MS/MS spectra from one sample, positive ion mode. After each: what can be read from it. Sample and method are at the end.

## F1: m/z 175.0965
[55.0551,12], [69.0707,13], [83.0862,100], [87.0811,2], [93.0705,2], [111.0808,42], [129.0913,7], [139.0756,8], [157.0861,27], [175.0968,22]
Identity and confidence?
Suberic acid, C8H14O4, [M+H]+, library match (level 2). SMILES O=C(O)CCCCCCC(=O)O In shorthand, FA 8:1;O2. Class: Fatty Acyls. RT = 618 s

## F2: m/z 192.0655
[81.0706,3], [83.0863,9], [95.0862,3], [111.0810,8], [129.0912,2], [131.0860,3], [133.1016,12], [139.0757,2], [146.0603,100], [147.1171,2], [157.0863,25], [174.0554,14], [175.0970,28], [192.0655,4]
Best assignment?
Ion C10H10NO3+, likely [M+H]+ of C10H9NO3; structure open. (p = 0.93). RT = 618 s

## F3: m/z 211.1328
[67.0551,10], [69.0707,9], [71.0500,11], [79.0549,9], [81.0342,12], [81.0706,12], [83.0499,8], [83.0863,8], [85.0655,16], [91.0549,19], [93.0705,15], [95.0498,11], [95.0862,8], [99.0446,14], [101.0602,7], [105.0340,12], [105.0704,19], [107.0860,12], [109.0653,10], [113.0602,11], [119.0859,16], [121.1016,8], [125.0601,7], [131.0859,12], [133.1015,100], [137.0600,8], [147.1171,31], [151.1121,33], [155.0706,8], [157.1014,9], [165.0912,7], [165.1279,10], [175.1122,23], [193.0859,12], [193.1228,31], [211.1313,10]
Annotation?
Putatively Jasmonic acid (C12H18O3, [M+H]+): CCC=CCC1C(=O)CCC1CC(=O)O. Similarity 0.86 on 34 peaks. RT = 618 s

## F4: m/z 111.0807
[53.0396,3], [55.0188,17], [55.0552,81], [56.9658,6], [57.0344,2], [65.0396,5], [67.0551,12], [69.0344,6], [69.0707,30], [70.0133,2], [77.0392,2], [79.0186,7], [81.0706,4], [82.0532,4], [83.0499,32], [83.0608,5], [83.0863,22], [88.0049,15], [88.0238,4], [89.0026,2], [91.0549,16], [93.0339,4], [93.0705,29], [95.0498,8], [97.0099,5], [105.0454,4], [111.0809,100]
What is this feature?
The ion is C7H11O+. Possibly formed in the source. (p = 0.93). RT = 619 s

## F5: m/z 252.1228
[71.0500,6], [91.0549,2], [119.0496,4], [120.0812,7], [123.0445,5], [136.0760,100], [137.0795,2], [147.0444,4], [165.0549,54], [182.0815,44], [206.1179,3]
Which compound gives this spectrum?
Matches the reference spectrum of Tyr-C4:0. Formula C13H17NO4, ion [M+H]+, structure CCCC(=O)NC(Cc1ccc(O)cc1)C(=O)O. RT = 620 s

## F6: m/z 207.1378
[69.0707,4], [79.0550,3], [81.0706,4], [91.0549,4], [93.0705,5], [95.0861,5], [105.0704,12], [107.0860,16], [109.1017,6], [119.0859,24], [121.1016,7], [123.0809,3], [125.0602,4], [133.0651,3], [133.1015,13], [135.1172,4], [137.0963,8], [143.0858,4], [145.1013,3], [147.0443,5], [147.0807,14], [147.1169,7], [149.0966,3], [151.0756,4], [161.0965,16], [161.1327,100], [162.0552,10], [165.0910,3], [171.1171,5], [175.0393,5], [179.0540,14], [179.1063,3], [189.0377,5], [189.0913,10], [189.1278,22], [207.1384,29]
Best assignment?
The ion is C13H19O2+. (p = 1.00). RT = 620 s

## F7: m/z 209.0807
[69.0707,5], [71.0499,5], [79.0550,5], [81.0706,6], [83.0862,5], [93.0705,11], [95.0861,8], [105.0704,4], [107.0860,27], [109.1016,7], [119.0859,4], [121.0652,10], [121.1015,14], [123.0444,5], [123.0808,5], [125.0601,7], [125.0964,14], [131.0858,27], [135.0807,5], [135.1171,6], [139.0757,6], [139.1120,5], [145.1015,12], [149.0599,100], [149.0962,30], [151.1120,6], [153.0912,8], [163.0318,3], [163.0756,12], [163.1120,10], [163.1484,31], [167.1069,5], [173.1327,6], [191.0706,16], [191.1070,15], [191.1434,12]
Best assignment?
The ion is C11H13O4+. (p = 1.00). RT = 620 s

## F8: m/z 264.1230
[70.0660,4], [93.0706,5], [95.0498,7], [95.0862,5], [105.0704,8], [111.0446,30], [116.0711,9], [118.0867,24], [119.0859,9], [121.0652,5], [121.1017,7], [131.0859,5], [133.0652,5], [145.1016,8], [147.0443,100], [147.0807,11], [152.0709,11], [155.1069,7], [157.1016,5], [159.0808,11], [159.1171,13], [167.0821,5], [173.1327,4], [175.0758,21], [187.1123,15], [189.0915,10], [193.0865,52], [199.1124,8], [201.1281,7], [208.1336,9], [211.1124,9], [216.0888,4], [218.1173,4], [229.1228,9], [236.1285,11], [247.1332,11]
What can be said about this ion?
Best ion formula, uncertain: C14H18NO4+. (p = 0.56). RT = 622 s

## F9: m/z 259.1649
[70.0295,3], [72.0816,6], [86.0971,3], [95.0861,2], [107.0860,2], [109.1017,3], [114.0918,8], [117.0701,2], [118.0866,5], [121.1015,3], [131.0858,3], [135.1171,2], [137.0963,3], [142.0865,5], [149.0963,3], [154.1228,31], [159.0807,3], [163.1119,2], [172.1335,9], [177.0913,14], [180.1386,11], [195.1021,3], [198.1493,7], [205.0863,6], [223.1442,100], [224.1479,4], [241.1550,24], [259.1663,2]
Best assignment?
Ion C12H23N2O4+, likely [M+H]+ of C12H22N2O4; structure open. Class: Fatty Acyls. (p = 0.88). RT = 622 s

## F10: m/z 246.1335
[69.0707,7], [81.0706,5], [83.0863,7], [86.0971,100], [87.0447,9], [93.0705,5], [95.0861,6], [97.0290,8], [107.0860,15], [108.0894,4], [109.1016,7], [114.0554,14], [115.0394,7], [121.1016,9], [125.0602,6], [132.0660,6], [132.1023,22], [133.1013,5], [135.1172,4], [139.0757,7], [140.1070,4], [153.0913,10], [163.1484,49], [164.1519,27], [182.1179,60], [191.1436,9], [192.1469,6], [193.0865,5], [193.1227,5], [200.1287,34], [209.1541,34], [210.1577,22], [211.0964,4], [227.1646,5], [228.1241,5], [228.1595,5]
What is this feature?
Ion C11H20NO5+, likely [M+H]+ of C11H19NO5; structure open. Class: Carboxylic acids and derivatives. (p = 0.98). RT = 623 s

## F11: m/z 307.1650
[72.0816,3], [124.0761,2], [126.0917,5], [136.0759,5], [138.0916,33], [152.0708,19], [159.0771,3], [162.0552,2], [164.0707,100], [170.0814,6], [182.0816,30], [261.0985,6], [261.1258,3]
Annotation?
The ion is C16H23N2O4+. (p = 0.99). RT = 623 s

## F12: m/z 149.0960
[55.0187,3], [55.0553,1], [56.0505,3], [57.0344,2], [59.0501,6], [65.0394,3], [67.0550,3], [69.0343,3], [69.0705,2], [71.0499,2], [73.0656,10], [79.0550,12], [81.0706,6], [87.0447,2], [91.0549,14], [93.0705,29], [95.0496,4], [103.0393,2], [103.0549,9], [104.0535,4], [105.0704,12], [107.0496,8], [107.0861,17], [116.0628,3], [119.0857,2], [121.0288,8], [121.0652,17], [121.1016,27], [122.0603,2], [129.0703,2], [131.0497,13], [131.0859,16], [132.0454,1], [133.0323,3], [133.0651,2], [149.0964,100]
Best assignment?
The ion is C10H13O+. (p = 1.00). RT = 624 s

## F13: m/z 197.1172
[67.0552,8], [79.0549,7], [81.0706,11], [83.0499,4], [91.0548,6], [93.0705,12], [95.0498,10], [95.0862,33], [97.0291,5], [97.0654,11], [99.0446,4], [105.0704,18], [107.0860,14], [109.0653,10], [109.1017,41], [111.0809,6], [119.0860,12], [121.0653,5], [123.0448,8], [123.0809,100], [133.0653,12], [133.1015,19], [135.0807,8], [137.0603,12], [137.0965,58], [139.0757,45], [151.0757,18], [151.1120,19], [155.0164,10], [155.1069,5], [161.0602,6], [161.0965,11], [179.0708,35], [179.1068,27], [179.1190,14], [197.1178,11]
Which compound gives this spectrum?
The ion is C11H17O3+. (p = 0.99). RT = 624 s

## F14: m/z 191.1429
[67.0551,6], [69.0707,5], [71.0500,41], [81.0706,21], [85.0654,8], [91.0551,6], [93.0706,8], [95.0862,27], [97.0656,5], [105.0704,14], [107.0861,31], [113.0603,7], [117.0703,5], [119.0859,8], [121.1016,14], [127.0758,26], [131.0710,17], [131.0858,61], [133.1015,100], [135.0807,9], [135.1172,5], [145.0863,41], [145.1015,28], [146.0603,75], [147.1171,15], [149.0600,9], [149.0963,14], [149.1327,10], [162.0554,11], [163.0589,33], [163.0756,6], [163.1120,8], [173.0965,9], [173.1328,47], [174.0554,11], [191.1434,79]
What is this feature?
The ion is C13H19O+. (p = 0.97). RT = 625 s

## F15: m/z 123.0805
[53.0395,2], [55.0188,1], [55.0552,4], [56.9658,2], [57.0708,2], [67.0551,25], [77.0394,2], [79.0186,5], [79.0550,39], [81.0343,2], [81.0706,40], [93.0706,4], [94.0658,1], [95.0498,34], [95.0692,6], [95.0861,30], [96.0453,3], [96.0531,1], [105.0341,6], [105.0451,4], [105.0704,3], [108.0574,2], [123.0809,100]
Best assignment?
The ion is C8H11O+. (p = 1.00) May be an in-source fragment of F13. RT = 625 s

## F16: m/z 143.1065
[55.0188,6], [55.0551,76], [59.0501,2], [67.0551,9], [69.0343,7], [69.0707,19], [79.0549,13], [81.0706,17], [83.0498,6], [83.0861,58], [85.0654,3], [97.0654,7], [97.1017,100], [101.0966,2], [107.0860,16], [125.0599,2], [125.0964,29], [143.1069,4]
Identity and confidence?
Ion C8H15O2+, likely [M+H]+ of C8H14O2; structure open. (p = 0.81). RT = 626 s

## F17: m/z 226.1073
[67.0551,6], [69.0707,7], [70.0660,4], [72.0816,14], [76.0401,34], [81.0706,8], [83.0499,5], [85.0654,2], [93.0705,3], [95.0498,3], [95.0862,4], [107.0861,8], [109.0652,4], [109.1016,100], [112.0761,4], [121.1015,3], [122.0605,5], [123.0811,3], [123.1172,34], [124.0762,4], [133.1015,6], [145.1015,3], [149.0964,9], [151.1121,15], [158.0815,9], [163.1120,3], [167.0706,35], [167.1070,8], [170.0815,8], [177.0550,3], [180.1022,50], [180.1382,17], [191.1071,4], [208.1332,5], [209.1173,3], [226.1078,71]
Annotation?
Best ion formula, uncertain: C11H16NO4+. (p = 0.90). RT = 626 s

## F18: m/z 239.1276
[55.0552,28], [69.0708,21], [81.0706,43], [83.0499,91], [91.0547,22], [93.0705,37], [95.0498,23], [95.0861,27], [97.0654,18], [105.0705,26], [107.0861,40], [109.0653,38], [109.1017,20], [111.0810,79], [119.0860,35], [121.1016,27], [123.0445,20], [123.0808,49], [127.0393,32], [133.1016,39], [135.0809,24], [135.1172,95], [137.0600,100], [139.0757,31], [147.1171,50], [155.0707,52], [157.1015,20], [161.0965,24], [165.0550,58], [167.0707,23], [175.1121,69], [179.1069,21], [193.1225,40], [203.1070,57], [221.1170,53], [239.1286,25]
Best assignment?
Best ion formula, uncertain: C13H19O4+. (p = 0.81). RT = 626 s

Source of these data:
Sample origin: Mus musculus
Instrument: Q-Exactive
Study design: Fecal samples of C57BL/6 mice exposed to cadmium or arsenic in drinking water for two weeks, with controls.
Material: feces
Strain: C57BL/6
Method: nanoLC Q-Exactive positive DDA
Medium: drinking water
Time: 2 weeks exposure
Project: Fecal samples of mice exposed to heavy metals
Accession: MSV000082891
